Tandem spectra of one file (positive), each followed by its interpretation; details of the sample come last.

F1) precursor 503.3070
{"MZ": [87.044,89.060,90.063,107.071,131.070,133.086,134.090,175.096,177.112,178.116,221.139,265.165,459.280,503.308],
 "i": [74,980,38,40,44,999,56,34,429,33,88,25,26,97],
 "ion": ["C4H7O2+","C4H9O2+ (*CCOCCO)","","C4H11O3+ (*OCCOCCO)","C6H11O3+","C6H13O3+ (*CCOCCOCCO)","","C8H15O4+","C8H17O4+ (*CCOCCOCCOCCO)","","C10H21O5+ (*CCOCCOCCOCCOCCO)","C12H25O6+ (*CCOCCOCCOCCOCCOCCO)","","C22H47O12+ precursor"]}
Interpretation: undecaethylene glycol, C22H46O12, [M+H]+, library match (level 2). SMILES OCCOCCOCCOCCOCCOCCOCCOCCOCCOCCOCCO A positional isomer or stereoisomer could give the same spectrum. Belongs to Organic oxygen compounds > Organooxygen compounds. Observed at 141 s.

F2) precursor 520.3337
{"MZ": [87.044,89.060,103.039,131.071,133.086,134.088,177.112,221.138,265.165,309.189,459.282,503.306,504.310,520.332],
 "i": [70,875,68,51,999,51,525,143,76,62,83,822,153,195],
 "ion": ["C4H7O2+","C4H9O2+","","C6H11O3+","C6H13O3+","","C8H17O4+","C10H21O5+","","","","C22H47O12+ loss of NH3","","C22H50NO12+ precursor"]}
Interpretation: Tentative: undecaethylene glycol (C22H46O12, [M+NH4]+), OCCOCCOCCOCCOCCOCCOCCOCCOCCOCCOCCO, or a close isomer. Class: Organic oxygen compounds > Organooxygen compounds. Observed at 141 s.

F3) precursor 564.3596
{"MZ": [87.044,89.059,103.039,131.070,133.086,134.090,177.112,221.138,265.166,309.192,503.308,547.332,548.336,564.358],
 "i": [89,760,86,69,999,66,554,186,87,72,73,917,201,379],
 "ion": ["C4H7O2+","C4H9O2+","","C6H11O3+","C6H13O3+","","C8H17O4+","C10H21O5+","","C14H29O7+","","C24H51O13+ loss of NH3","","C24H54NO13+ precursor"]}
Interpretation: C24H50O13, [M+NH4]+: dodecaethylene glycol or an isomer (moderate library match). C(O)COCCOCCOCCOCCOCCOCCOCCOCCOCCOCCOCCO. Class: Organic oxygen compounds > Organooxygen compounds. Observed at 143 s.

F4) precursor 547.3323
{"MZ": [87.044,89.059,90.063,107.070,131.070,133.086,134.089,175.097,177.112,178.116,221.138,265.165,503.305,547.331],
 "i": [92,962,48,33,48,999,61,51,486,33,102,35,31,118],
 "ion": ["C4H7O2+","C4H9O2+","","","C6H11O3+","C6H13O3+","","C8H15O4+","C8H17O4+","","C10H21O5+","","","C24H51O13+ precursor"]}
Interpretation: The ion is C24H51O13+. Class: Organooxygen compounds. Observed at 144 s.

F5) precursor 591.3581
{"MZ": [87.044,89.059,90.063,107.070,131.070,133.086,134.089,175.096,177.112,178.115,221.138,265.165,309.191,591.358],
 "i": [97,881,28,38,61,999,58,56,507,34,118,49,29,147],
 "ion": ["C4H7O2+","C4H9O2+ (*CCOCCO)","","","C6H11O3+","C6H13O3+ (*CCOCCOCCO)","","C8H15O4+","C8H17O4+ (*CCOCCOCCOCCO)","","C10H21O5+ (*CCOCCOCCOCCOCCO)","C12H25O6+ (*CCOCCOCCOCCOCCOCCO)","","C26H55O14+ precursor"]}
Interpretation: Neutral formula C26H54O14 ([M+H]+); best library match HO-PEG13-OH, SMILES OCCOCCOCCOCCOCCOCCOCCOCCOCCOCCOCCOCCOCCO. Observed at 146 s.

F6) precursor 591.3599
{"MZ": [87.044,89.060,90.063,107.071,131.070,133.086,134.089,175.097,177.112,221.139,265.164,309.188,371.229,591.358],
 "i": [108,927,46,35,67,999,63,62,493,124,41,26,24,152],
 "ion": ["C4H7O2+","C4H9O2+ (*CCOCCO)","","","C6H11O3+","C6H13O3+ (*CCOCCOCCO)","","C8H15O4+","C8H17O4+ (*CCOCCOCCOCCO)","C10H21O5+ (*CCOCCOCCOCCOCCO)","C12H25O6+ (*CCOCCOCCOCCOCCOCCO)","","","C26H55O14+ precursor"]}
Interpretation: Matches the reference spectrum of HO-PEG13-OH. Formula C26H54O14, ion [M+H]+, structure OCCOCCOCCOCCOCCOCCOCCOCCOCCOCCOCCOCCOCCO. Observed at 147 s.

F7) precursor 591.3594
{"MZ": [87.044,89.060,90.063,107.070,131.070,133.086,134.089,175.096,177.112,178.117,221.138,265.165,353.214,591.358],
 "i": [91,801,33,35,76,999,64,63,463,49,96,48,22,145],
 "ion": ["C4H7O2+","C4H9O2+ (*CCOCCO)","","","C6H11O3+","C6H13O3+ (*CCOCCOCCO)","","C8H15O4+","C8H17O4+ (*CCOCCOCCOCCO)","","C10H21O5+ (*CCOCCOCCOCCOCCO)","C12H25O6+ (*CCOCCOCCOCCOCCOCCO)","","C26H55O14+ precursor"]}
Interpretation: Neutral formula C26H54O14 ([M+H]+); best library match HO-PEG13-OH, SMILES OCCOCCOCCOCCOCCOCCOCCOCCOCCOCCOCCOCCOCCO. Observed at 148 s.

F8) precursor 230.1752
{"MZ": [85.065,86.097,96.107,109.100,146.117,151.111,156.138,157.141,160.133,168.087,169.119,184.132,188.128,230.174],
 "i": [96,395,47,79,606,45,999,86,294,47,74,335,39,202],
 "ion": ["C5H9O+","C5H12N+","","","C7H16NO2+ loss of C5H8O","C10H15O+ loss of C2H9NO2","C9H18NO+ loss of C3H6O2","","C8H18NO2+ loss of C4H6O","","","C10H18NO2+ loss of C2H6O","","C12H24NO3+ precursor"]}
Interpretation: Likely formula C12H23NO3 ([M+H]+, ion C12H24NO3+). Class: Carboxylic acids and derivatives. Observed at 179 s.

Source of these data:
Source: Homo sapiens
Instrument: maXis
Extract: 90% ethanol
Material: feces (swab extract)
Study: AMG 500 09202016
Repository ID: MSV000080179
